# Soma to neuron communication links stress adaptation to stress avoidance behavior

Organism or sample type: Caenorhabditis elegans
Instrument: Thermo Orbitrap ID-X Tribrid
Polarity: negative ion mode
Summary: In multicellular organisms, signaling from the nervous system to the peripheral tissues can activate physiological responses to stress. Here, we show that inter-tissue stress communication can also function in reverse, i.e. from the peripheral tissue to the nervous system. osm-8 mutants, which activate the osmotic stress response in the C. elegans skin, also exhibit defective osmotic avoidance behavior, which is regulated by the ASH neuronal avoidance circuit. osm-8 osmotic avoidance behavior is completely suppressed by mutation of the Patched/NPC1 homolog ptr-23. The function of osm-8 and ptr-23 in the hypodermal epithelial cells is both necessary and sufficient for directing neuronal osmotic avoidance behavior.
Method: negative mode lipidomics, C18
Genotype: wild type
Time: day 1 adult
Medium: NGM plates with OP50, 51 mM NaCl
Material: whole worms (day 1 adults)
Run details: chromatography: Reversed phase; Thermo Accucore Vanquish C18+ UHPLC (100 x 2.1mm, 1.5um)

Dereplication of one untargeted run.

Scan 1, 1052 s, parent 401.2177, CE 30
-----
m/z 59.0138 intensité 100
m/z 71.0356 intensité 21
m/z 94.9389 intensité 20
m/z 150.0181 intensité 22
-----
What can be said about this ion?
Composition C20H33O8-; not identified further. Estimated probability 0.95.
Assigned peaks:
59.0138 C2H3O2-

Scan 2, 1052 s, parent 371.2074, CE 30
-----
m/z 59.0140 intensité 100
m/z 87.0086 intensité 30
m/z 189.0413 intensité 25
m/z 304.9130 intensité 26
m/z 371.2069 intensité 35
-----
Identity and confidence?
Composition C19H31O7-; not identified further. Estimated probability 0.93.
Assigned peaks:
371.2069 C19H31O7- precursor
189.0413 C7H9O6-
87.0086 C3H3O3-
59.0140 C2H3O2-

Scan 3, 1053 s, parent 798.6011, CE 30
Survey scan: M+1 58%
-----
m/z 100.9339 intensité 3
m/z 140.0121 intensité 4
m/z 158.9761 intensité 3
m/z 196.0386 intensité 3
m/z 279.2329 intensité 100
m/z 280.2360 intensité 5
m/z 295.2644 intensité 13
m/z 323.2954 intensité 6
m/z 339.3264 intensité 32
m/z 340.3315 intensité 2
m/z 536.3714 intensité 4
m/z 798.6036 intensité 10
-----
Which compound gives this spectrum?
Lipid: PE 18:2_22:0 (C45H86NO8P, [M-H]-).
Assigned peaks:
798.6036 C45H85NO8P- precursor
536.3714 C27H55NO7P-
339.3264 C22H43O2-
323.2954 C21H39O2-
295.2644 C19H35O2-
279.2329 C18H31O2-
140.0121 C2H7NO4P-

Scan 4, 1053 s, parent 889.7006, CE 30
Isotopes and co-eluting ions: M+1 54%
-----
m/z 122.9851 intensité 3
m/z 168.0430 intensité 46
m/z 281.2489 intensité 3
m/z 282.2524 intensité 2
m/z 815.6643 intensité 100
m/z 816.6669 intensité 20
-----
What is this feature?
Lipid SM 42:1;O3 (C47H95N2O7P, [M+CH3COO]-); chains and positions are not fixed. Estimated probability 0.96.
Assigned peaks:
815.6643 C46H92N2O7P- (C3H6O2 lost)
168.0430 C4H11NO4P-

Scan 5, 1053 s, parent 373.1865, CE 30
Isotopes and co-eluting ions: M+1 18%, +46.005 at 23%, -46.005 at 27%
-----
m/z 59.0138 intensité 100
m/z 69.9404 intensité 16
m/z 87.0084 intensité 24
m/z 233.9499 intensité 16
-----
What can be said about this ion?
Composition C18H29O8-; not identified further. Estimated probability 0.98.
Assigned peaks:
87.0084 C3H3O3-
59.0138 C2H3O2-

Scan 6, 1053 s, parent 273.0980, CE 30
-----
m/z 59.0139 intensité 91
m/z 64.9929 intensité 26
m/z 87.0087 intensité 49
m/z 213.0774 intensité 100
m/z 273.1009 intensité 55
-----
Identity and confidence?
Composition C12H17O7-; not identified further. Estimated probability 0.99.
Assigned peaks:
273.1009 C12H17O7- precursor
213.0774 C10H13O5- (C2H4O2 lost)
87.0087 C3H3O3-
59.0139 C2H3O2-

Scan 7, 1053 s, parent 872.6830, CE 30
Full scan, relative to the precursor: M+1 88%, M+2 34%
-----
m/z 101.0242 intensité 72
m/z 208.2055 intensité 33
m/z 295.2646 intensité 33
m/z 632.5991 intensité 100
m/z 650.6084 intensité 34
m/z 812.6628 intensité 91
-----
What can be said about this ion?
Ion C49H94NO11-, likely [M+CH3COO]- of C47H91NO9; structure open. Estimated probability 0.96.
Assigned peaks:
812.6628 C47H90NO9- (C2H4O2 lost)
650.6084 C41H80NO4-
632.5991 C41H78NO3-
295.2646 C19H35O2-
101.0242 C4H5O3-

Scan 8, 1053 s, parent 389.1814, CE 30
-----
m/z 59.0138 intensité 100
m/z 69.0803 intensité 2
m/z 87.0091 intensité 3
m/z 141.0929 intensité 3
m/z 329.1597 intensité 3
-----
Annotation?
Composition C18H29O9-; not identified further. Estimated probability 0.97.
Assigned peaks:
59.0138 C2H3O2-

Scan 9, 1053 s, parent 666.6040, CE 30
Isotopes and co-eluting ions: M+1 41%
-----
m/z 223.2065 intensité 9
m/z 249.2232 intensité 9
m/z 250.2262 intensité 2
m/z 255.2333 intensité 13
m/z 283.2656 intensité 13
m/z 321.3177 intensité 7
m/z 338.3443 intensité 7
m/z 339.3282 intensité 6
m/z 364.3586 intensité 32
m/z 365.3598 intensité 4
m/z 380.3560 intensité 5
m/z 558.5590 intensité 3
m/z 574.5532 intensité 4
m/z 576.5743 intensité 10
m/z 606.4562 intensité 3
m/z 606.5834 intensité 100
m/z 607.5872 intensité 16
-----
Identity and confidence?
Composition C41H80NO5-; not identified further. Estimated probability 0.99.
Assigned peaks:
606.5834 C39H76NO3- (C2H4O2 lost)
576.5743 C38H74NO2- (C3H6O3 lost)
364.3586 C24H46NO-
255.2333 C16H31O2-
249.2232 C17H29O-
223.2065 C15H27O-

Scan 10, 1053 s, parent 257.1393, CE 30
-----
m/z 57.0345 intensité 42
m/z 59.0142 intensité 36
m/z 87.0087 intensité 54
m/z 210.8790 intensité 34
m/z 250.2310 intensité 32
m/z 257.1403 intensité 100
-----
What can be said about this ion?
Composition C13H21O5-; not identified further. Estimated probability 0.95.
Chance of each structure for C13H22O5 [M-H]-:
2-(2,3-dihydroxypropanoyl)-3,7-dimethyloct-6-enoic acid, CC(C)=CCCC(C)C(C(=O)O)C(=O)C(O)CO 9%
Phomolide H, CCCC1CC(O)C(O)C=CC(OC)CC(=O)O1 4%
none of these 87%
Assigned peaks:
257.1403 C13H21O5- precursor
87.0087 C3H3O3-
59.0142 C2H3O2-
57.0345 C3H5O-

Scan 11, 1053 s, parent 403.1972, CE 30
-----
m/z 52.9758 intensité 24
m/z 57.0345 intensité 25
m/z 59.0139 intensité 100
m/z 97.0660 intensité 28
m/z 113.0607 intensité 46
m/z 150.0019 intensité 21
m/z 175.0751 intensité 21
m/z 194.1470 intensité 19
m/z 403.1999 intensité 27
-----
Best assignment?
Composition C19H31O9-; not identified further. Estimated probability 0.99.
Assigned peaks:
403.1999 C19H31O9- precursor
113.0607 C6H9O2-
97.0660 C6H9O-
59.0139 C2H3O2-
57.0345 C3H5O-

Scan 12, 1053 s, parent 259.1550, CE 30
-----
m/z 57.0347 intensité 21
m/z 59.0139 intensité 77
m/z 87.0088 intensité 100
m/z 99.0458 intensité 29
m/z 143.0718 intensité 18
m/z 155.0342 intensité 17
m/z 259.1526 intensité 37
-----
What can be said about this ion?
Composition C13H23O5-; not identified further. Estimated probability 1.00.
Assigned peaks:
259.1526 C13H23O5- precursor
143.0718 C7H11O3-
99.0458 C5H7O2-
87.0088 C3H3O3-
59.0139 C2H3O2-
57.0347 C3H5O-

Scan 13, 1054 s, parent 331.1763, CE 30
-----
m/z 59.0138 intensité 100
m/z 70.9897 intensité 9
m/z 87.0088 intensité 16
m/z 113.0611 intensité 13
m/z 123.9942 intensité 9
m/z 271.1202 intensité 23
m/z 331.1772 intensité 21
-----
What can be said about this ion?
Composition C16H27O7-; not identified further. Estimated probability 0.98.
Assigned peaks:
331.1772 C16H27O7- precursor
113.0611 C6H9O2-
87.0088 C3H3O3-
59.0138 C2H3O2-

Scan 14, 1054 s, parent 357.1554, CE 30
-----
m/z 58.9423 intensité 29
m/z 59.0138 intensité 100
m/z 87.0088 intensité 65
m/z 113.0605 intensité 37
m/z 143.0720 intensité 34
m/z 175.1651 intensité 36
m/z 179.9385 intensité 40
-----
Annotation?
Composition C17H25O8-; not identified further. Estimated probability 0.96.
Assigned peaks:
143.0720 C7H11O3-
113.0605 C6H9O2-
87.0088 C3H3O3-
59.0138 C2H3O2-

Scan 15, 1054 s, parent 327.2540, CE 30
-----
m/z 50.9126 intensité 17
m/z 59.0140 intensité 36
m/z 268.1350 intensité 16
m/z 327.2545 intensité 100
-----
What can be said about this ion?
Composition C19H35O4-; not identified further. Estimated probability 0.93.
Assigned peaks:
327.2545 C19H35O4- precursor
59.0140 C2H3O2-

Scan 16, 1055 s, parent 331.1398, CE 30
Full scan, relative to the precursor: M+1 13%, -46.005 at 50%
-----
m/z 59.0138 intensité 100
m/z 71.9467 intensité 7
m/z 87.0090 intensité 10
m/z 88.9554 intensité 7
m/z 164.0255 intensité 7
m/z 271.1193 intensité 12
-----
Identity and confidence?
Composition C15H23O8-; not identified further. Estimated probability 0.99.
Assigned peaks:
271.1193 C13H19O6- (C2H4O2 lost)
87.0090 C3H3O3-
59.0138 C2H3O2-

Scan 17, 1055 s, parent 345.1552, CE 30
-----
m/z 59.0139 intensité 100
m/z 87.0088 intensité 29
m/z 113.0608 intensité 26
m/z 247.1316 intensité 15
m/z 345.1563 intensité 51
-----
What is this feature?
Composition C16H25O8-; not identified further. Estimated probability 0.97.
Assigned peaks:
345.1563 C16H25O8- precursor
113.0608 C6H9O2-
87.0088 C3H3O3-
59.0139 C2H3O2-

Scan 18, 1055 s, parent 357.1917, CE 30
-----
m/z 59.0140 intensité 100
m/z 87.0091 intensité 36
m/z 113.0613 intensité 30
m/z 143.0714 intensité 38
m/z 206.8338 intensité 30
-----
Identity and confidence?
Composition C18H29O7-; not identified further. Estimated probability 0.93.
Assigned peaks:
143.0714 C7H11O3-
113.0613 C6H9O2-
87.0091 C3H3O3-
59.0140 C2H3O2-

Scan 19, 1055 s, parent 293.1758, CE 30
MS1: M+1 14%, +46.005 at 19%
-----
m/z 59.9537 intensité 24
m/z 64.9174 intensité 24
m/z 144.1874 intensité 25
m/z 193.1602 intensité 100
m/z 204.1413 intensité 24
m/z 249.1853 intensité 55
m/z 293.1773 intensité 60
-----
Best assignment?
Composition C17H25O4-; not identified further. Estimated probability 0.92.
Assigned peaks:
293.1773 C17H25O4- precursor
249.1853 C16H25O2- (CO2 lost)
193.1602 C13H21O-

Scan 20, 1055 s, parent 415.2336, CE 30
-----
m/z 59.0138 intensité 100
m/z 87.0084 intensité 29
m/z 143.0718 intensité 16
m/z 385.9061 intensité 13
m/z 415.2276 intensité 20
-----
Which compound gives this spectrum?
Composition C21H35O8-; not identified further. Estimated probability 0.98.
Assigned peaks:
143.0718 C7H11O3-
87.0084 C3H3O3-
59.0138 C2H3O2-
